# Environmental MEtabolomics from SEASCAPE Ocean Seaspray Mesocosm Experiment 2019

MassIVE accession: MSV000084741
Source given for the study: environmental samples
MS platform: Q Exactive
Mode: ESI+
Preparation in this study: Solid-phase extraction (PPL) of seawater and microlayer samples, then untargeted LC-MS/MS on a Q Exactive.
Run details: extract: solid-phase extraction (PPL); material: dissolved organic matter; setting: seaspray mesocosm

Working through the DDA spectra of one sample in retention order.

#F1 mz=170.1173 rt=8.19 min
79.054 19 C6H7+ loss of C3H9NO2
83.085 47 C6H11+ loss of C3H5NO2
93.069 14 C7H9+ loss of C2H7NO2
97.101 90 C7H13+ loss of C2H3NO2
107.085 72 C8H11+ loss of CH5NO2
109.101 14 C8H13+ loss of CH3NO2
124.112 48 C8H14N+ loss of CH2O2
125.096 100 C8H13O+ loss of CH3NO
135.080 40 C9H11O+ loss of H2O + NH3
142.122 58 C8H16NO+ loss of CO
152.107 21 C9H14NO+ loss of H2O
153.091 28 C9H13O2+ loss of NH3
155.085 15
170.117 97 precursor
Result: The ion is C9H16NO2+.
Possible structures for C9H17NO3 [M+H-H2O]+ (probability): 9-amino-9-oxononanoic acid, NC(=O)CCCCCCCC(=O)O 0.10; other 0.90

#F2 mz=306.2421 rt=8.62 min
81.069 6 C6H9+
95.085 14 C7H11+
102.054 8 C4H8NO2+
107.085 8 C8H11+
109.101 18 C8H13+
121.101 6 C9H13+
123.116 10 C9H15+
135.116 7 C10H15+
149.132 5 C11H17+
163.148 19 C12H19+
170.117 10 C9H16NO2+
246.221 10 C17H28N+ loss of C2H4O2
264.231 7 C17H30NO+ loss of C2H2O
306.242 100 precursor
Result: The ion is C19H32NO2+.

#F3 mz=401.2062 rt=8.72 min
74.060 7 C3H8NO+
100.039 2
135.080 16 C9H11O+
147.080 4
161.096 13 C11H13O+
173.096 28 C12H13O+
234.112 100 C13H16NO3+
235.116 2
401.207 35 precursor
Result: Likely formula C22H28N2O5 ([M+H]+, ion C22H29N2O5+).
Possible structures for C22H28N2O5 [M+H]+ (probability): CC(Cc1ccc(OCC2CNC(=O)O2)cc1)NCC(O)COc1ccccc1 (in silico) 0.20; other 0.80

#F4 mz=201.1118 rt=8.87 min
55.054 9 C4H7+
83.049 7 C5H7O+
101.059 61 C5H9O2+
111.044 29 C6H7O2+ loss of C4H10O2
129.054 100 C6H9O3+ loss of C4H8O
145.101 2
147.065 50 C6H11O4+ loss of C4H6
155.107 2
159.080 2
173.096 5
176.062 3
177.070 13
195.080 3
201.112 87 precursor
Result: The ion is C10H17O4+.

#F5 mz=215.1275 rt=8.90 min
55.054 5 C4H7+
73.065 2
83.049 7 C5H7O+
97.064 7 C6H9O+
101.059 3
111.044 34 C6H7O2+
115.075 37 C6H11O2+
129.054 100 C6H9O3+ loss of C5H10O
143.070 27 C7H11O3+ loss of C4H8O
147.065 5 C6H11O4+ loss of C5H8
161.081 24 C7H13O4+ loss of C4H6
169.101 2
187.111 3
215.127 62 precursor
Result: The ion is C11H19O4+.

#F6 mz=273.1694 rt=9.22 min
55.054 5 C4H7+
83.049 6 C5H7O+
101.059 39 C5H9O2+
109.101 3
111.044 33 C6H7O2+
129.055 100 C6H9O3+
137.096 3
147.065 44 C6H11O4+
155.107 2
165.091 3
183.101 10 C10H15O3+ loss of C4H10O2
201.112 27 C10H17O4+ loss of C4H8O
273.169 62 precursor
Result: The ion is C14H25O5+.

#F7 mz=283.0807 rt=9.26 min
117.054 34 C5H9O3+
149.023 100 C8H5O3+
163.039 32 C9H7O3+
191.070 13 C11H11O3+ loss of C2H4O4
193.049 94 C10H9O4+ loss of C3H6O3
195.115 9
205.123 10
207.064 10 C11H11O4+ loss of C2H4O3
209.095 10
223.110 13
223.131 13
237.128 12
241.117 11
255.096 12
Result: Likely formula C13H14O7 ([M+H]+, ion C13H15O7+).

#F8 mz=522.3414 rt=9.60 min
93.070 2
110.096 100 C7H12N+
111.099 5
250.180 3
416.316 18 C26H42NO3+
417.319 5
434.326 34 C26H44NO4+ loss of C3H4O3
435.329 9
486.321 13 C29H44NO5+ loss of 2 H2O
487.323 4
504.332 43 C29H46NO6+ loss of H2O
505.335 14
522.343 50 precursor
Result: Best ion formula, uncertain: C29H48NO7+.

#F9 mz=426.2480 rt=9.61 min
94.065 11 C6H8N+
96.080 100 C6H10N+
97.065 18 C6H9O+
114.091 20 C6H12NO+
161.132 15 C12H17+
173.096 12 C12H13O+
184.097 12 C9H14NO3+
189.127 14 C13H17O+
207.138 13 C13H19O2+
231.138 27 C15H19O2+
234.112 22 C13H16NO3+
249.148 19 C15H21O3+
277.143 15 C16H21O4+
408.237 22 C22H34NO6+ loss of H2O
Result: The ion is C22H36NO7+.

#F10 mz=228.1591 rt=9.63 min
83.085 15 C6H11+
86.060 9 C4H8NO+
100.112 15 C6H14N+
101.059 17 C5H9O2+
114.055 91 C5H8NO2+
129.054 30 C6H9O3+ loss of C6H13N
168.138 11 C10H18NO+ loss of C2H4O2
196.133 100 C11H18NO2+ loss of CH4O
228.157 8 precursor
Result: Likely formula C12H21NO3 ([M+H]+, ion C12H22NO3+). Class: Fatty Acyls.
Possible structures for C12H21NO3 [M+H]+ (probability): COC(=O)CCCC(=O)NC1CCCCC1 (in silico) 0.16; other 0.84

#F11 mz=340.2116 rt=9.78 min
91.054 31 C7H7+
93.070 26 C7H9+
105.070 25 C8H9+
107.049 23 C7H7O+
117.070 28 C9H9+
119.085 28 C9H11+
131.085 33 C10H11+
133.065 22 C9H9O+
133.101 27 C10H13+
145.101 26 C11H13+
157.101 20 C12H13+
286.180 22 C18H24NO2+ loss of 3 H2O
304.191 53
322.201 100 C18H28NO4+ loss of H2O
Result: The ion is C18H30NO5+.

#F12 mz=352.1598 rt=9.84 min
57.034 5 C3H5O+
113.059 5 C6H9O2+
117.054 7 C5H9O3+
159.065 100 C7H11O4+
292.119 4
320.116 7
320.150 5
334.275 5
Result: Likely formula C14H22O9 ([M+NH4]+, ion C14H26NO9+).
Possible structures for C14H22O9 [M+NH4]+ (probability): [2-acetyloxy-3-(2,3-diacetyloxypropoxy)propyl] acetate, CC(=O)OCC(COCC(COC(C)=O)OC(C)=O)OC(C)=O 0.45; CC(=O)OCC(COC(C)=O)OC(COC(C)=O)COC(C)=O 0.13; CC(=O)OCC(COC(C)=O)OCC(COC(C)=O)OC(C)=O 0.09; other 0.33

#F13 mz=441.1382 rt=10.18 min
109.064 3
133.028 3
143.034 15 C6H7O4+
149.023 36 C8H5O3+
193.049 100 C10H9O4+
237.075 3
255.085 7 C12H15O6+
281.102 37 C14H17O6+
288.195 3
335.073 5
379.102 29 C18H19O9+ loss of C2H6O2
408.232 7
409.234 13
423.299 3
Result: Likely formula C20H24O11 ([M+H]+, ion C20H25O11+).

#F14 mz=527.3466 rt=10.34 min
133.065 10 C9H9O+
133.101 9 C10H13+
150.091 25 C9H12NO+
150.128 9 C10H16N+
168.102 12 C9H14NO2+
178.122 37 C11H16NO+
196.133 18 C11H18NO2+
250.181 12
300.232 18 C20H30NO+
318.242 28 C20H32NO2+
450.300 26 C29H40NO3+ loss of C2H7NO2
468.311 13 C29H42NO4+ loss of C2H5NO
509.336 35 C31H45N2O4+ loss of H2O
527.348 100 precursor
Result: The ion is C31H47N2O5+.

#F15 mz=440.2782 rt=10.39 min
93.069 1 C7H9+
174.127 1 C12H16N+
192.137 2 C12H18NO+
288.195 5 C18H26NO2+
408.229 13 C26H32O4+•
422.268 11 C27H36NO3+ loss of H2O
440.278 100 precursor
Result: Best ion formula, uncertain: C27H38NO4+.

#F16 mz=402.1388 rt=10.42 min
117.054 39 C5H9O3+
149.023 79 C8H5O3+
163.039 100 C9H7O3+
193.049 37 C10H9O4+
207.065 34 C11H11O4+
230.118 7 C14H16NO2+
269.065 77 C12H13O7+
283.081 60 C13H15O7+
295.081 43 C14H15O7+
304.301 13
326.282 8
329.194 22
330.198 10
370.272 11
Result: The ion is C17H24NO10+.

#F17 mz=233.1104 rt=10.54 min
83.085 2
145.101 2
151.032 64 C7H7N2S+ loss of C6H10
159.080 2
159.117 2
173.096 3
173.132 2
187.112 2
205.102 1
215.106 1
218.109 1
233.111 100 precursor
Result: Likely formula C13H16N2S ([M+H]+, ion C13H17N2S+).
Possible structures for C13H16N2S [M+H]+ (probability): N-Cyclohexyl-1,3-benzothiazol-2-amine, c1ccc2sc(NC3CCCCC3)nc2c1 0.32; other 0.68

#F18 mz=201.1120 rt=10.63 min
55.054 9 C4H7+
83.049 8 C5H7O+
101.059 60 C5H9O2+
111.044 27 C6H7O2+ loss of C4H10O2
129.054 100 C6H9O3+ loss of C4H8O
145.101 6
147.065 51 C6H11O4+ loss of C4H6
159.116 3
173.096 11
173.133 4
176.062 7
177.070 32
195.081 8
201.111 97 precursor
Result: The ion is C10H17O4+.

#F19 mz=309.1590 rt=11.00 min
120.081 39 C8H10N+
127.050 26 C5H7N2O2+
130.065 4 C9H8N+
134.096 100 C9H12N+
149.023 6
162.091 10 C10H12NO+
193.049 4
218.105 13 C12H14N2O2+•
222.127 21 C16H16N+ loss of C3H5NO2
224.118 4
236.143 7 C17H18N+ loss of C2H3NO2
250.122 5 C17H16NO+ loss of C2H5NO
281.165 29 C18H21N2O+ loss of CO
309.160 21 precursor
Result: Likely formula C19H20N2O2 ([M+H]+, ion C19H21N2O2+). Class: Carboxylic acids and derivatives.
Possible structures for C19H20N2O2 [M+H]+ (probability): 3,6-dibenzyl-1-methylpiperazine-2,5-dione, CN1C(=O)C(Cc2ccccc2)NC(=O)C1Cc1ccccc1 (in silico) 0.16; CN1C(=O)C2CC3C=CC=CC3N2C(=O)C1Cc1ccccc1 (in silico) 0.03; other 0.81

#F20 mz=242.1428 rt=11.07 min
182.154 4
186.080 100 C6H12N5S+ (piece *Nc1nc(NCC)nc(SC)n1)
210.148 11
242.142 33 precursor
Result: C10H19N5S, seen as [M+H]+; assigned to Terbutryn, CCNc1nc(NC(C)(C)C)nc(SC)n1. Class: Triazines.
Possible structures for C10H19N5S [M+H]+ (probability): Terbutryn, CCNc1nc(NC(C)(C)C)nc(SC)n1 0.96; other 0.04

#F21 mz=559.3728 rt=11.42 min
499.317 2
523.353 7 C32H47N2O4+ loss of 2 H2O
524.354 1
541.363 61 C32H49N2O5+ loss of H2O
542.367 14
559.374 100 precursor
Result: Best ion formula, uncertain: C32H51N2O6+.
Possible structures for C32H50N2O6 [M+H]+ (probability): CC1CC(C)CC(C)C(O)C(C#N)=CC=CCC(C2CCCC2C(=O)N2CCOCC2)OC(=O)CC(O)C(C)C1 0.12; CC1(C)CC(C(CC(=O)O)NC(=O)CON=C2C=C3CCC4C(CCC5(C)C4CCC5(C)O)C3(C)CC2)CCO1 0.04; other 0.84

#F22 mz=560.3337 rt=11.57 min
102.055 10 C4H8NO2+
110.096 6 C7H12N+
156.102 79 C8H14NO2+
450.276 22 C25H41NO4P+
468.287 43 C25H43NO5P+ loss of C3H8O3
469.291 8
486.298 80 C25H45NO6P+ loss of C3H6O2
487.301 20
506.300 15 C28H45NO5P+ loss of 3 H2O
524.312 44 C28H47NO6P+ loss of 2 H2O
525.317 12
542.322 61 C28H49NO7P+ loss of H2O
543.326 14
560.330 100 precursor
Result: C28H51NO8P+ fits the precursor and fragments; [M+H]+ of C28H50NO8P. Structure not assigned.

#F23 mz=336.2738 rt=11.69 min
57.033 100 C3H5O+
59.049 31 C3H7O+
81.069 24 C6H9+
99.080 47 C6H11O+
105.069 16 C8H9+
115.075 58 C6H11O2+
157.122 80 C9H17O2+
230.080 17
234.111 20
235.131 22
250.106 18
304.117 21
304.156 17
318.171 27
Result: Likely formula C17H34O5 ([M+NH4]+, ion C17H38NO5+). Class: Organooxygen compounds.
Possible structures for C17H34O5 [M+NH4]+ (probability): C=CCOCC(C)OCC(C)OCC(C)OCC(C)OCC (in silico) 0.09; C=CCOC(C)COC(C)COC(C)COC(C)COCC (in silico) 0.08; other 0.83

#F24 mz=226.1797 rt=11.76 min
81.070 11 C6H9+
83.085 12 C6H11+
95.085 12 C7H11+
97.101 11 C7H13+
107.085 10 C8H11+
111.080 5 C7H11O+
121.101 11 C9H13+
163.148 28 C12H19+ loss of CH5NO2
173.132 7 C13H17+ loss of 2 H2O + NH3
180.175 59 C12H22N+ loss of CH2O2
181.159 12 C12H21O+ loss of CH3NO
198.185 12 C12H24NO+ loss of CO
208.169 40 C13H22NO+ loss of H2O
226.180 100 precursor
Result: The ion is C13H24NO2+.

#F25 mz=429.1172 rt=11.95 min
149.023 100 C8H5O3+
175.039 10 C10H7O3+
193.049 51 C10H9O4+
219.065 3
237.075 3
263.092 2
341.065 65 C18H13O7+ loss of C4H8O2
343.081 2
359.076 38 C18H15O8+ loss of C4H6O
385.092 59 C20H17O8+ loss of C2H4O
429.117 26 precursor
Result: The ion is C22H21O9+. Class: Carboxylic acids and derivatives.

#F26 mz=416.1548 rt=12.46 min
117.054 29 C5H9O3+
119.962 7
149.023 8 C8H5O3+
163.039 100 C9H7O3+
168.002 8
174.040 7 C6H8NO5+
207.064 34 C11H11O4+
256.308 7
283.079 42
286.177 7
309.097 23
352.960 7
390.826 7
398.193 8
Result: Likely formula C18H22O10 ([M+NH4]+, ion C18H26NO10+).

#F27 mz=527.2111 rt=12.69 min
69.070 8 C5H9+
89.060 5 C4H9O2+
133.028 2
143.034 4
149.023 26 C8H5O3+
193.049 100 C10H9O4+
217.086 45 C13H13O3+
227.052 5
255.086 40 C12H15O6+
261.112 15 C15H17O4+
279.123 5 C15H19O5+
281.102 5 C14H17O6+
323.149 54 C17H23O6+
325.123 2
Result: Best ion formula, uncertain: C25H35O12+. Another ion of the same compound would help confirm this.

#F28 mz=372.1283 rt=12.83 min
59.049 2
117.054 27 C5H9O3+
149.023 10 C8H5O3+
163.039 100 C9H7O3+
193.048 3
207.065 32 C11H11O4+
221.044 96 C11H9O5+
239.054 3
265.071 52 C13H13O6+
283.081 39 C13H15O7+ loss of C3H7NO2
Result: The ion is C16H22NO9+.

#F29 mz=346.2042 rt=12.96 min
61.010 3
110.060 21 C6H8NO+
117.036 3
128.070 23 C6H10NO2+
129.054 5 C6H9O3+
135.117 8 C10H15+
158.063 31 C7H12NOS+
159.047 10 C7H11O2S+
176.074 100 C7H14NO2S+
194.084 95 C7H16NO3S+
280.190 4 C16H26NO3+ loss of CH6OS
298.201 47 C16H28NO4+ loss of CH4S
328.193 12 C17H30NO3S+ loss of H2O
346.204 7 precursor
Result: Best ion formula, uncertain: C17H32NO4S+.

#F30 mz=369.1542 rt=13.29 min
59.049 8 C3H7O+
117.054 34 C5H9O3+
149.023 59 C8H5O3+
163.039 65 C9H7O3+
167.034 11 C8H7O4+
193.049 40 C10H9O4+
207.065 25 C11H11O4+
217.086 3
235.096 3
253.107 100 C13H17O5+
254.110 5
279.122 30 C15H19O5+ loss of C3H6O3
283.081 16 C13H15O7+ loss of C5H10O
293.138 11 C16H21O5+ loss of C2H4O3
Result: Likely formula C18H24O8 ([M+H]+, ion C18H25O8+). Class: Benzene and substituted derivatives.
